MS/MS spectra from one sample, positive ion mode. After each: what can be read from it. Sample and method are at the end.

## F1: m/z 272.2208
57.0701 / 17
67.0542 / 23 <C5H7+>
69.0699 / 48 <C5H9+>
81.0698 / 57 <C6H9+>
83.0854 / 55 <C6H11+>
90.0548 / 62 <C3H8NO2+>
95.0854 / 100 <C7H11+>
97.1011 / 36 <C7H13+>
109.1010 / 64 <C8H13+>
111.1167 / 20 <C8H15+>
121.1010 / 16 <C9H13+>
123.1166 / 27 <C9H15+>
135.1166 / 28 <C10H15+>
217.1947 / 15
Level 3: related to FA 13:1 amide of alanine, with -C (-12.0000 Da). So [M+H]+ of C15H29NO3. The formula is firmer than the structure. It comes off at 384 s.

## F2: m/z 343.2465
57.0701 / 20 <C4H9+>
67.0543 / 19 <C5H7+>
69.0699 / 23 <C5H9+>
81.0698 / 37 <C6H9+>
83.0854 / 35 <C6H11+>
95.0854 / 53 <C7H11+>
97.1011 / 30 <C7H13+>
99.0440 / 100 <C5H7O2+>
105.0334 / 26 <C7H5O+>
109.1011 / 38 <C8H13+>
123.1166 / 20 <C9H15+>
163.0751 / 42 <C10H11O2+>
211.2052 / 18 <C14H27O+>
325.1797 / 19
Ion formula probably C19H35O5+. This ion alone may not settle the call. It comes off at 388 s.

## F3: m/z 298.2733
55.0545 / 22 <C4H7+>
57.0701 / 30 <C4H9+>
67.0543 / 31 <C5H7+>
69.0699 / 44 <C5H9+>
71.0855 / 21 <C5H11+>
81.0698 / 64 <C6H9+>
83.0854 / 72 <C6H11+>
95.0854 / 100 <C7H11+>
97.1011 / 63 <C7H13+>
109.1010 / 69 <C8H13+>
111.1167 / 27 <C8H15+>
123.1166 / 33 <C9H15+>
263.2356 / 30 <C18H31O+ loss of H2O + NH3>
298.2726 / 34 <precursor>
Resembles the [M+H]+ spectrum of FA 18:1 amide (m/z 282.2791); the precursor differs by +O. Ion C18H36NO2+, neutral C18H35NO2. Treat the relationship as a lead only. It comes off at 390 s.

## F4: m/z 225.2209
57.0701 / 86 <C4H9+>
69.0699 / 49 <C5H9+>
71.0491 / 53 <C4H7O+>
71.0855 / 41 <C5H11+>
81.0698 / 51 <C6H9+>
83.0854 / 36 <C6H11+>
85.0647 / 100 <C5H9O+>
95.0854 / 67 <C7H11+>
97.1011 / 29 <C7H13+>
99.0803 / 44 <C6H11O+>
109.1010 / 48 <C8H13+>
123.1166 / 37 <C9H15+>
207.2106 / 24 <C15H27+ loss of H2O>
225.2205 / 37 <precursor>
The ion is C15H29O+. It comes off at 393 s.

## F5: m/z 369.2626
55.0545 / 26 <C4H7+>
69.0699 / 16 <C5H9+>
81.0698 / 13 <C6H9+>
83.0490 / 24 <C5H7O+>
83.0854 / 16 <C6H11+>
95.0854 / 14 <C7H11+>
101.0596 / 100 <C5H9O2+>
109.1010 / 12 <C8H13+>
111.0439 / 100 <C6H7O2+>
129.0544 / 71 <C6H9O3+>
135.1166 / 15 <C10H15+>
147.0649 / 37 <C6H11O4+>
205.1948 / 28 <C15H25+>
223.2053 / 29 <C15H27O+>
The ion is C21H37O5+. It comes off at 396 s.

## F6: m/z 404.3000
55.0544 / 24 <C4H7+>
57.0701 / 26 <C4H9+>
69.0699 / 29 <C5H9+>
81.0698 / 30 <C6H9+>
95.0854 / 33 <C7H11+>
101.0596 / 97 <C5H9O2+>
109.1011 / 29 <C8H13+>
111.0439 / 100 <C6H7O2+>
129.0544 / 96 <C6H9O3+>
147.0649 / 77 <C6H11O4+>
205.1948 / 36 <C15H25+>
223.2054 / 49 <C15H27O+>
241.2157 / 90 <C15H29O2+>
369.2659 / 27
C21H42NO6+; most likely C21H38O6 as [M+NH4]+. No structure assigned. It comes off at 397 s.

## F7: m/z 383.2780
67.0543 / 30 <C5H7+>
69.0699 / 48 <C5H9+>
81.0698 / 60 <C6H9+>
83.0854 / 33 <C6H11+>
93.0697 / 36 <C7H9+>
95.0854 / 48 <C7H11+>
97.1011 / 41 <C7H13+>
109.1011 / 31 <C8H13+>
121.1010 / 71 <C9H13+>
135.1166 / 47 <C10H15+>
139.1115 / 78 <C9H15O+>
153.1271 / 32 <C10H17O+>
203.1274 / 100 <C10H19O4+>
217.1429 / 48 <C11H21O4+>
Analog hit: FA 16:1 | [M+H-H2O]+ | delta +146.0579 | +C6H10O4. That gives C22H39O5+. The link is tentative. It comes off at 401 s.

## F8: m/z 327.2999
57.0701 / 13 <C4H9+>
71.0855 / 12 <C5H11+>
76.0392 / 60 <C2H6NO2+>
81.0698 / 11 <C6H9+>
95.0854 / 16 <C7H11+>
99.0915 / 100 <C5H11N2+>
100.0755 / 56 <C5H10NO+>
109.1010 / 9 <C8H13+>
117.1021 / 22 <C5H13N2O+>
211.2053 / 8 <C14H27O+>
268.2630 / 39 <C17H34NO+ loss of C2H5NO>
286.2371 / 8
299.3051 / 21 <C18H39N2O+ loss of CO>
327.3003 / 14 <precursor>
C19H39N2O2+; most likely C19H38N2O2 as [M+H]+. No structure assigned. It comes off at 406 s.

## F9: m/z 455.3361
55.0545 / 36 <C4H7+>
57.0701 / 31 <C4H9+>
69.0699 / 64 <C5H9+>
71.0855 / 28 <C5H11+>
81.0698 / 60 <C6H9+>
83.0854 / 100 <C6H11+>
95.0854 / 69 <C7H11+>
97.1010 / 62 <C7H13+>
109.1010 / 45 <C8H13+>
111.0803 / 31 <C7H11O+>
121.1009 / 29 <C9H13+>
135.1166 / 29 <C10H15+>
175.0962 / 41 <C8H15O4+>
455.3374 / 38 <precursor>
C26H47O6+ fits the precursor and fragments; [M+H]+ of C26H46O6. Structure not assigned. It comes off at 408 s.

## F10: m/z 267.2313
55.0545 / 33 <C4H7+>
57.0701 / 35 <C4H9+>
69.0699 / 100 <C5H9+>
81.0698 / 58 <C6H9+>
83.0854 / 80 <C6H11+>
95.0854 / 95 <C7H11+>
97.1010 / 73 <C7H13+>
109.1010 / 49 <C8H13+>
111.1166 / 42 <C8H15+>
135.1166 / 30 <C10H15+>
207.2105 / 33 <C15H27+ loss of C2H4O2>
231.2103 / 40 <C17H27+ loss of 2 H2O>
249.2209 / 35 <C17H29O+ loss of H2O>
267.2316 / 67 <precursor>
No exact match. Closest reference: FA 18:2 ([M+H]+ 281.2475), shifted by -14.0157 (-CH2). Formula C17H30O2, [M+H]+. Suggests one CH2 fewer (demethylated form or lower homolog). The link is tentative. It comes off at 409 s.

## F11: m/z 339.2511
57.0701 / 42 <C4H9+>
67.0543 / 100 <C5H7+>
69.0699 / 55 <C5H9+>
81.0698 / 78 <C6H9+>
83.0854 / 52 <C6H11+>
85.0647 / 42 <C5H9O+>
95.0854 / 99 <C7H11+>
97.1010 / 46 <C7H13+>
99.0440 / 82 <C5H7O2+>
109.1011 / 66 <C8H13+>
113.0595 / 70 <C6H9O2+>
135.1166 / 39 <C10H15+>
321.2787 / 35
339.2491 / 44 <precursor>
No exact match. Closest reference: MG 16:1 ([M+H-H2O]+ 311.2581), shifted by +27.9949 (+CO). Ion formula C20H35O4+. The scaffold is a hypothesis. It comes off at 409 s.

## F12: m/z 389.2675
57.0701 / 65 <C4H9+>
69.0699 / 58 <C5H9+>
71.0855 / 73 <C5H11+>
81.0698 / 100 <C6H9+>
83.0854 / 53 <C6H11+>
95.0854 / 87 <C7H11+>
107.0853 / 46 <C8H11+>
109.1011 / 57 <C8H13+>
121.1010 / 50 <C9H13+>
135.1166 / 75 <C10H15+>
297.2574 / 68 <C22H33+ loss of C2H4O4>
343.2628 / 72 <C23H35O2+ loss of CH2O2>
361.2730 / 66 <C23H37O3+ loss of CO>
389.2658 / 49 <precursor>
The ion is C24H37O4+. It comes off at 410 s.

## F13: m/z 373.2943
57.0701 / 31 <C4H9+>
69.0699 / 32 <C5H9+>
81.0698 / 25 <C6H9+>
83.0854 / 37 <C6H11+>
95.0854 / 30 <C7H11+>
97.1011 / 43 <C7H13+>
101.0596 / 100 <C5H9O2+>
109.1010 / 24 <C8H13+>
111.0439 / 55 <C6H7O2+>
129.0544 / 59 <C6H9O3+>
147.0650 / 49 <C6H11O4+>
211.2054 / 44 <C14H27O+>
254.2474 / 28
337.2733 / 37 <C21H37O3+ loss of 2 H2O>
C21H41O5+; most likely C21H40O5 as [M+H]+. No structure assigned. It comes off at 411 s.

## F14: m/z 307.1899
57.0701 / 14 <C4H9+>
71.0855 / 19 <C5H11+>
81.0698 / 3
85.1011 / 16 <C6H13+>
95.0854 / 3
109.1012 / 2
121.1009 / 2
149.0231 / 100 <C8H5O3+>
150.0265 / 4
167.0336 / 7 <C8H7O4+>
190.0494 / 3
The ion is C18H27O4+. Class: Benzene and substituted derivatives. It comes off at 412 s.

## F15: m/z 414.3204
57.0701 / 4
62.0602 / 11 <C2H8NO+>
69.0699 / 4
81.0698 / 6 <C6H9+>
83.0854 / 4 <C6H11+>
91.0541 / 5 <C7H7+>
95.0854 / 6 <C7H11+>
97.1011 / 4 <C7H13+>
109.1010 / 4
214.1434 / 23 <C11H20NO3+>
215.1273 / 4
226.2161 / 100 <C14H28NO+>
227.2195 / 9
244.2267 / 15 <C14H30NO2+>
C23H44NO5+; most likely C23H43NO5 as [M+H]+. No structure assigned. It comes off at 413 s.
Candidates for C23H43NO5 [M+H]+, with the chance of each: CCCCCCCCCCCC(=O)NCCOC(=O)CCCCCCCC(=O)O (in silico) 13%; none of these 87%

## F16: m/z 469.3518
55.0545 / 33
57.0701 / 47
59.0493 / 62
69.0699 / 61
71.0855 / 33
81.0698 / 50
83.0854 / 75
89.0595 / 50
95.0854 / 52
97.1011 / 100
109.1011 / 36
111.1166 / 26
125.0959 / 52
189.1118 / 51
Unassigned. It comes off at 421 s.

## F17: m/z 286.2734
57.0701 / 33 <C4H9+>
58.0653 / 12 <C3H8N+>
62.0602 / 100 <C2H8NO+>
69.0699 / 14 <C5H9+>
71.0855 / 25 <C5H11+>
76.0756 / 20 <C3H10NO+>
81.0698 / 25 <C6H9+>
83.0854 / 15 <C6H11+>
85.1010 / 13 <C6H13+>
95.0854 / 25 <C7H11+>
97.1011 / 13 <C7H13+>
109.1011 / 17 <C8H13+>
113.0595 / 79 <C6H9O2+>
286.2737 / 31 <precursor>
Level 3: NAE 15:0 | C17H35NO2 | [M+H]+. It comes off at 424 s.

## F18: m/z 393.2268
57.0701 / 17 <C4H9+>
69.0699 / 6 <C5H9+>
71.0855 / 28 <C5H11+>
81.0698 / 3
85.1010 / 7 <C6H13+>
89.0596 / 5
95.0854 / 4
101.0596 / 5 <C5H9O2+>
114.0912 / 3
115.0752 / 10 <C6H11O2+>
149.0231 / 100 <C8H5O3+>
150.0265 / 9
167.0336 / 7 <C8H7O4+>
227.2000 / 5 <C14H27O2+>
C22H33O6+; most likely C22H32O6 as [M+H]+. No structure assigned. It comes off at 425 s.

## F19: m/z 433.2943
57.0701 / 59 <C4H9+>
71.0855 / 82 <C5H11+>
81.0698 / 89 <C6H9+>
83.0854 / 49 <C6H11+>
95.0854 / 90 <C7H11+>
109.1011 / 52 <C8H13+>
121.1010 / 48 <C9H13+>
123.1167 / 47 <C9H15+>
131.0854 / 44 <C10H11+>
135.1167 / 97 <C10H15+>
247.2417 / 100 <C18H31+>
271.2446 / 50
387.2888 / 61 <C25H39O3+ loss of CH2O2>
415.2812 / 76
The ion is C26H41O5+. It comes off at 425 s.

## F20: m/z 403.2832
57.0701 / 36 <C4H9+>
69.0699 / 34 <C5H9+>
71.0855 / 39 <C5H11+>
81.0698 / 44 <C6H9+>
83.0854 / 39 <C6H11+>
95.0854 / 61 <C7H11+>
109.1010 / 39 <C8H13+>
135.1167 / 29 <C10H15+>
161.1321 / 34 <C12H17+>
245.2259 / 30 <C18H29+>
273.2572 / 98 <C20H33+>
329.2833 / 33 <C23H37O+ loss of C2H2O3>
357.2780 / 62 <C24H37O2+ loss of CH2O2>
403.2829 / 100 <precursor>
The ion is C25H39O4+. It comes off at 425 s.

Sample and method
Source given for the study: built environment
Mass spectrometer: Q Exactive
Setting: research building
Surface location: stair_handrail
Material: metal surface swab
Method: C18 positive ESI Q Exactive Plus
Extract: 50% ethanol
Title: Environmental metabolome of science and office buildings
